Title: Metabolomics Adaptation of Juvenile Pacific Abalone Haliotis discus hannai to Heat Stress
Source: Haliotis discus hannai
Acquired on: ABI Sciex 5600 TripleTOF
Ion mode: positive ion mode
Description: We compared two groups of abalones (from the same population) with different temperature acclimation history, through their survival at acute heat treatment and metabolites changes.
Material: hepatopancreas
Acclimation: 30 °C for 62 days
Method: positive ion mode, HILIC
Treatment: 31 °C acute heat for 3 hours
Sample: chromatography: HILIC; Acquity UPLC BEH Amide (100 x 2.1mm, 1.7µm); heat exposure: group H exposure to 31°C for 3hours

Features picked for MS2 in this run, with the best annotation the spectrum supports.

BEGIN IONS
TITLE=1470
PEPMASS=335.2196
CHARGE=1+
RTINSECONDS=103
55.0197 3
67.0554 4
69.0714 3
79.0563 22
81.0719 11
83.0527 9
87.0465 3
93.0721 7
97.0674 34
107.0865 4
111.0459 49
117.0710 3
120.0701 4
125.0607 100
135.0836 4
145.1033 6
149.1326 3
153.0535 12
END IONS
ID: Ion formula C20H31O4+; adduct and structure open.
Peaks:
- m/z 67.0554 C5H7+
- m/z 79.0563 C6H7+
- m/z 81.0719 C6H9+
- m/z 93.0721 C7H9+
- m/z 107.0865 C8H11+
- m/z 111.0459 C6H7O2+
- m/z 125.0607 C7H9O2+
- m/z 145.1033 C11H13+

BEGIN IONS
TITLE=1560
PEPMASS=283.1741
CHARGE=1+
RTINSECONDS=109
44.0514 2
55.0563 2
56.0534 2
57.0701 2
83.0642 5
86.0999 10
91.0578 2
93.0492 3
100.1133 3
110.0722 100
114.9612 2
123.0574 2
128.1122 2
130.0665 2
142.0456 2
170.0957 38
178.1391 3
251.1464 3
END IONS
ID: Ion C13H23N4O3+, likely [M+H]+ of C13H22N4O3; structure open. Class: Carboxylic acids and derivatives.
Peaks:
- m/z 110.0722 C5H8N3+
Structure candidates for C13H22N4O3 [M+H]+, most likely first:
- COC(=O)C(Cc1cnc[nH]1)NC(=O)C(N)CC(C)C (in silico) (0.19)
- none of these (0.81)

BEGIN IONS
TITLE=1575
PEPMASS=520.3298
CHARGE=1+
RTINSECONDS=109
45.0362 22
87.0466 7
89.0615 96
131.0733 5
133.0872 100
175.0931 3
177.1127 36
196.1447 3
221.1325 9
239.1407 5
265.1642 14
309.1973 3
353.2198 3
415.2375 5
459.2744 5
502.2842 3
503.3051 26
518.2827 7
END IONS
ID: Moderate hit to undecaethylene glycol, OCCOCCOCCOCCOCCOCCOCCOCCOCCOCCOCCO; C22H46O12 as [M+NH4]+. The formula is firmer than the structure.
Peaks:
- m/z 89.0615 C4H9O2+
- m/z 133.0872 C6H13O3+
- m/z 177.1127 C8H17O4+

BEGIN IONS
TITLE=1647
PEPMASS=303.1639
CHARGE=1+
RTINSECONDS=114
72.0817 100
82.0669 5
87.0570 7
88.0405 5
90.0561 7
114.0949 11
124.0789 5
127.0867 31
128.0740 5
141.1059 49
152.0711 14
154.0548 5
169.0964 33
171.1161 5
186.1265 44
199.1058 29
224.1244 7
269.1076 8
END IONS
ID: Ion C12H23N4O5+, likely [M+H]+ of C12H22N4O5; structure open.
Peaks:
- m/z 72.0817 C4H10N+
- m/z 82.0669 C5H8N+
- m/z 87.0570 C3H7N2O+
- m/z 88.0405 C3H6NO2+
- m/z 90.0561 C3H8NO2+
- m/z 127.0867 C6H11N2O+
- m/z 152.0711 C8H10NO2+
- m/z 199.1058 C4H15N4O5+
- m/z 224.1244 C7H18N3O5+ (loss of C5H5N)
Structure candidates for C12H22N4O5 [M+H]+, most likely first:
- Asn-Val-Ala, CC(NC(=O)C(NC(=O)C(N)CC(N)=O)C(C)C)C(=O)O (0.32)
- none of these (0.68)

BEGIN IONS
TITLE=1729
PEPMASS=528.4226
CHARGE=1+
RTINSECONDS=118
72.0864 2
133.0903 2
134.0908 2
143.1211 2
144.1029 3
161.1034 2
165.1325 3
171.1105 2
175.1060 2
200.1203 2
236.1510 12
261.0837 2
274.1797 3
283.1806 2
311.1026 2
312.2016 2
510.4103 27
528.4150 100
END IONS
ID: Fragments are those of a lyso-DGTS or lyso-DGTA betaine lipid. Mass fits LDGTS 20:1, C30H57NO6, as [M+H]+.
Peaks:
- m/z 144.1029 C7H14NO2+
- m/z 236.1510 C10H22NO5+

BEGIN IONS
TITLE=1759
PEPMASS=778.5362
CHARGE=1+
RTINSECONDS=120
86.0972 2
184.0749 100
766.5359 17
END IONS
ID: Lipid PC 36:6 (C44H76NO8P, [M+H]+); chains and positions are not fixed.
Peaks:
- m/z 184.0749 C5H15NO4P+

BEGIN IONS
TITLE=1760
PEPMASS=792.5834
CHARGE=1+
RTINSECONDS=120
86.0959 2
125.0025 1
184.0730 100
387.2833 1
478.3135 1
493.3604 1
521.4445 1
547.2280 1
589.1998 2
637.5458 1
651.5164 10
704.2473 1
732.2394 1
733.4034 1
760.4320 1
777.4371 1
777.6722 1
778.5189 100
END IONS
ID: Level 3: PC O-38:6 | C46H82NO7P | [M+H]+.
Peaks:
- m/z 184.0730 C5H15NO4P+
- m/z 651.5164 C39H72O5P+

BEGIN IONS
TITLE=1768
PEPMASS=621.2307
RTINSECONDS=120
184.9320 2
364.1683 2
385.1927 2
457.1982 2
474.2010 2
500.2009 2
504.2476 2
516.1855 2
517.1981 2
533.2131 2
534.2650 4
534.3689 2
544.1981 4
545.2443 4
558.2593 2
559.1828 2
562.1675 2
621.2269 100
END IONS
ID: Not annotated.

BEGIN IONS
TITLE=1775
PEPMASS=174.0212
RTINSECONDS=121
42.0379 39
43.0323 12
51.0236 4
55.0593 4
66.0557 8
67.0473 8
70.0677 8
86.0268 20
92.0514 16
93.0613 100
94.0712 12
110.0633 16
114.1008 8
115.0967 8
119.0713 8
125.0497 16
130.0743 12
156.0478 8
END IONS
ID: Unknown.

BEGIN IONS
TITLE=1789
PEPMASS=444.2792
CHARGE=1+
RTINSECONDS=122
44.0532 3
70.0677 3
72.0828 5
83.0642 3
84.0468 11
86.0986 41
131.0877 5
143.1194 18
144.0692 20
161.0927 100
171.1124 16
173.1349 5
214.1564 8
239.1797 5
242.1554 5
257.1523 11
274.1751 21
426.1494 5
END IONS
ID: Ion C20H38N5O6+, likely [M+H]+ of C20H37N5O6; structure open.
Peaks:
- m/z 72.0828 C4H10N+
- m/z 86.0986 C5H12N+
- m/z 131.0877 C10H11+
- m/z 143.1194 C7H15N2O+
- m/z 161.0927 C6H13N2O3+
- m/z 173.1349 C13H17+
- m/z 214.1564 C10H20N3O2+
- m/z 242.1554 C16H20NO+
- m/z 257.1523 C12H21N2O4+

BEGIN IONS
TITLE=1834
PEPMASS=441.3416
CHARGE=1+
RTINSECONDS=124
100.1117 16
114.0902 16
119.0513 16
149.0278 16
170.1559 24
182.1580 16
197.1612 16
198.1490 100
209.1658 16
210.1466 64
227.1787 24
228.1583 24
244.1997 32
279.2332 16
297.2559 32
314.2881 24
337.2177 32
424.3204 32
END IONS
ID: Ion C23H45N4O4+, likely [M+H]+ of C23H44N4O4; structure open.
Peaks:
- m/z 100.1117 C6H14N+
- m/z 119.0513 C8H7O+
- m/z 170.1559 C10H20NO+
- m/z 209.1658 C12H21N2O+
- m/z 210.1466 C7H20N3O4+
- m/z 227.1787 C12H23N2O2+
- m/z 279.2332 C18H31O2+
- m/z 297.2559 C17H33N2O2+
- m/z 314.2881 C22H36N+
- m/z 424.3204 C23H42N3O4+ (loss of NH3)

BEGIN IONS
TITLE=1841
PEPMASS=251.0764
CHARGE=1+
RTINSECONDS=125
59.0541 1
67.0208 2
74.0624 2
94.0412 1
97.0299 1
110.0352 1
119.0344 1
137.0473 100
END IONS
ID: Ion C10H11N4O4+, likely [M+H]+ of C10H10N4O4; structure open.
Peaks:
- m/z 137.0473 C5H5N4O+
Structure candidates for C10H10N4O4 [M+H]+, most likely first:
- O=c1[nH]cnc2c1ncn2C1OC(CO)=CC1O (0.07)
- O=c1[nH]cnc2c1ncn2C1C=C(O)C(CO)O1 (in silico) (0.04)
- none of these (0.89)

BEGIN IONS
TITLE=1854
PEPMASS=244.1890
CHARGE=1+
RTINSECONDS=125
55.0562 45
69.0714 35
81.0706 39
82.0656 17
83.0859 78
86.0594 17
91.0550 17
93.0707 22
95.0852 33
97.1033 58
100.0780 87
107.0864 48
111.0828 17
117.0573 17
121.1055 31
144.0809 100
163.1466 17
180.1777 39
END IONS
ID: Ion formula C13H26NO3+; adduct and structure open.
Peaks:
- m/z 55.0562 C4H7+
- m/z 69.0714 C5H9+
- m/z 81.0706 C6H9+
- m/z 82.0656 C5H8N+
- m/z 83.0859 C6H11+
- m/z 86.0594 C4H8NO+
- m/z 91.0550 C7H7+
- m/z 93.0707 C7H9+
- m/z 95.0852 C7H11+
- m/z 97.1033 C7H13+
- m/z 100.0780 C5H10NO+
- m/z 107.0864 C8H11+
- m/z 111.0828 C7H11O+
- m/z 180.1777 C12H22N+ (loss of CH2O2 + H2O)

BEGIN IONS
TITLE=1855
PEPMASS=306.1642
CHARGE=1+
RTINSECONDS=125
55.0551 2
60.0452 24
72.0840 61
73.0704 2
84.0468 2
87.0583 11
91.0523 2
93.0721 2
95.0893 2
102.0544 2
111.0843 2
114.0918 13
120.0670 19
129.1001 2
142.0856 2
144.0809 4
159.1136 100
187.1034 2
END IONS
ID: Ion C12H24N3O6+, likely [M+H]+ of C12H23N3O6; structure open. Class: Carboxylic acids and derivatives.
Peaks:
- m/z 60.0452 C2H6NO+
- m/z 114.0918 C6H12NO+
- m/z 120.0670 C4H10NO3+
- m/z 159.1136 C7H15N2O2+
Structure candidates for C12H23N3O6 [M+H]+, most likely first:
- Ser-Val-Thr, CC(C)C(NC(=O)C(N)CO)C(=O)NC(C(=O)O)C(C)O (0.25)
- none of these (0.75)

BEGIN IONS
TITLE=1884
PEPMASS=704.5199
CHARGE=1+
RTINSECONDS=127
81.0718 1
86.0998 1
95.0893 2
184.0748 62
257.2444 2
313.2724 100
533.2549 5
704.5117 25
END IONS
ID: Lipid: PC 30:1 (C38H74NO8P, [M+H]+).
Peaks:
- m/z 184.0748 C5H15NO4P+

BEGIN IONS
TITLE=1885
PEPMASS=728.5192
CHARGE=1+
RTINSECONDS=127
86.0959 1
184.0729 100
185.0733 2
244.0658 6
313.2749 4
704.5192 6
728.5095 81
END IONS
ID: Level 3: PC 32:3 | C40H74NO8P | [M+H]+.
Peaks:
- m/z 313.2749 C19H37O3+

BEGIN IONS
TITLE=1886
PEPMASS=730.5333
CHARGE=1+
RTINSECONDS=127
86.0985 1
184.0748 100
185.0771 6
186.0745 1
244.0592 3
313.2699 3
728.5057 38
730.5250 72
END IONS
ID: phosphatidylcholine; PC 32:2; C40H76NO8P; [M+H]+.
Peaks:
- m/z 184.0748 C5H15NO4P+

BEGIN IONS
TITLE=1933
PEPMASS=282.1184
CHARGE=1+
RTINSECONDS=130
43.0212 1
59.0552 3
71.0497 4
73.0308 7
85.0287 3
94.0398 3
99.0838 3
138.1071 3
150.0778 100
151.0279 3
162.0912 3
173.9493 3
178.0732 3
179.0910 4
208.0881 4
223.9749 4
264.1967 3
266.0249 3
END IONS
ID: Ion formula C11H16N5O4+; adduct and structure open. Class: Purine nucleosides.
Peaks:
- m/z 71.0497 C4H7O+

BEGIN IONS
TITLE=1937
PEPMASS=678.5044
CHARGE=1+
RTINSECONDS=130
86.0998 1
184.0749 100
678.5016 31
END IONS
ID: Ion C36H73NO8P+, likely [M+H]+ of C36H72NO8P; structure open.
Peaks:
- m/z 184.0749 C5H15NO4P+

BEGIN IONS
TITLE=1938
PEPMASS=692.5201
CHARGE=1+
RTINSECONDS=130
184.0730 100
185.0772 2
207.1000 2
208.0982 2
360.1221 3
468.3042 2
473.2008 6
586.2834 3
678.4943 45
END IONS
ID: PC 29:0, C37H74NO8P, [M+H]+; phosphatidylcholine by its class-specific fragments.

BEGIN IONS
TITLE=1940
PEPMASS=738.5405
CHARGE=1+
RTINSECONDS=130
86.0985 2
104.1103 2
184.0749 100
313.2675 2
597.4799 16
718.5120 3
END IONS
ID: [M+H]+ of PC O-34:5, C42H76NO7P (rule-based lipid annotation).
Peaks:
- m/z 184.0749 C5H15NO4P+

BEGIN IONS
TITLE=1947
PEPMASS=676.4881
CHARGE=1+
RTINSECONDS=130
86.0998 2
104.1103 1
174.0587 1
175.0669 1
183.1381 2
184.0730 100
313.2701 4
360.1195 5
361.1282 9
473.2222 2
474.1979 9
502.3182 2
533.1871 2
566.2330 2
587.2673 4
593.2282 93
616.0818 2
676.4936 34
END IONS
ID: phosphatidylcholine; PC 28:1; C36H70NO8P; [M+H]+.
Peaks:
- m/z 184.0730 C5H15NO4P+
- m/z 676.4936 C36H71NO8P+ (precursor)

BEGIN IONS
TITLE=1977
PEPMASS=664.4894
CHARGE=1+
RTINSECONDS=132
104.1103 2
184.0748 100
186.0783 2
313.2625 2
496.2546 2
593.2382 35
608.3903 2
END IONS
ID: phosphatidylcholine; PC 27:0; C35H70NO8P; [M+H]+.
Peaks:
- m/z 184.0748 C5H15NO4P+

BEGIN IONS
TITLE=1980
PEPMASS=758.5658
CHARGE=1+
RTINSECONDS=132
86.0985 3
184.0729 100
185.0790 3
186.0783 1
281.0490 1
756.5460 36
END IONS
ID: Lipid: PC 34:2 (C42H80NO8P, [M+H]+).

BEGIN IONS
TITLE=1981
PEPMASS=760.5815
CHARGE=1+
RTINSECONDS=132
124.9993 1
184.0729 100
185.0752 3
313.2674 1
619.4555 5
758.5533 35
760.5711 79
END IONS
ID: Lipid: PC 34:1 (C42H82NO8P, [M+H]+).

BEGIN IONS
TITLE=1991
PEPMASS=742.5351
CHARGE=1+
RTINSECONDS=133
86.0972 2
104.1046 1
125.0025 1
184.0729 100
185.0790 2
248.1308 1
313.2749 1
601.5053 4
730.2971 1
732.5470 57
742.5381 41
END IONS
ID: Ion formula C41H77NO8P+; adduct and structure open. Class: Glycerophospholipids.

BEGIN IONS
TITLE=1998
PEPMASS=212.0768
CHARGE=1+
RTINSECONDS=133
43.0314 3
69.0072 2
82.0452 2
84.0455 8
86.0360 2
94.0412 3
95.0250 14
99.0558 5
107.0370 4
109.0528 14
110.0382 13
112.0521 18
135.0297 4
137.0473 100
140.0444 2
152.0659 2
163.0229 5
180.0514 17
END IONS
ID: Ion formula C7H10N5O3+; adduct and structure open.
Peaks:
- m/z 84.0455 C4H6NO+
- m/z 95.0250 C4H3N2O+
- m/z 99.0558 C4H7N2O+
- m/z 109.0528 C4H5N4+
- m/z 112.0521 C4H6N3O+
- m/z 135.0297 C5H3N4O+ (loss of C2H7NO2)
- m/z 137.0473 C5H5N4O+ (loss of C2H5NO2)
- m/z 180.0514 C6H6N5O2+ (loss of CH4O)

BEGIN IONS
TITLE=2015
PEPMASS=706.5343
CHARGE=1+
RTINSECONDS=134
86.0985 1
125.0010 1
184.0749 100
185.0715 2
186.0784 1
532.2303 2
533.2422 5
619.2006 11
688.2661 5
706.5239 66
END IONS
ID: Level 3: PC 30:0 | C38H76NO8P | [M+H]+.
Peaks:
- m/z 184.0749 C5H15NO4P+

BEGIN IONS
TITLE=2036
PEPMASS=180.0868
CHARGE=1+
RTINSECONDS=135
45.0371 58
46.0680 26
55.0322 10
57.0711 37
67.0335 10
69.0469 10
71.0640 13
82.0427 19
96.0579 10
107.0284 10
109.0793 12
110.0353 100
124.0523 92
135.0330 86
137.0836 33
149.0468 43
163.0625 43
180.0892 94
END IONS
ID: Ion C7H10N5O+, likely [M+H]+ of C7H9N5O; structure open.
Peaks:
- m/z 57.0711 C4H9+
- m/z 110.0353 C4H4N3O+ (loss of C3H6N2)
- m/z 124.0523 C5H6N3O+ (loss of C2H4N2)
- m/z 137.0836 C6H9N4+ (loss of HNCO)
- m/z 149.0468 C6H5N4O+ (loss of CH5N)
- m/z 163.0625 C7H7N4O+ (loss of NH3)
- m/z 180.0892 C7H10N5O+ (precursor)
Structure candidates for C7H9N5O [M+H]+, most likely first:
- CN(C)c1nc2nc[nH]c2c(=O)[nH]1 (0.15)
- none of these (0.85)
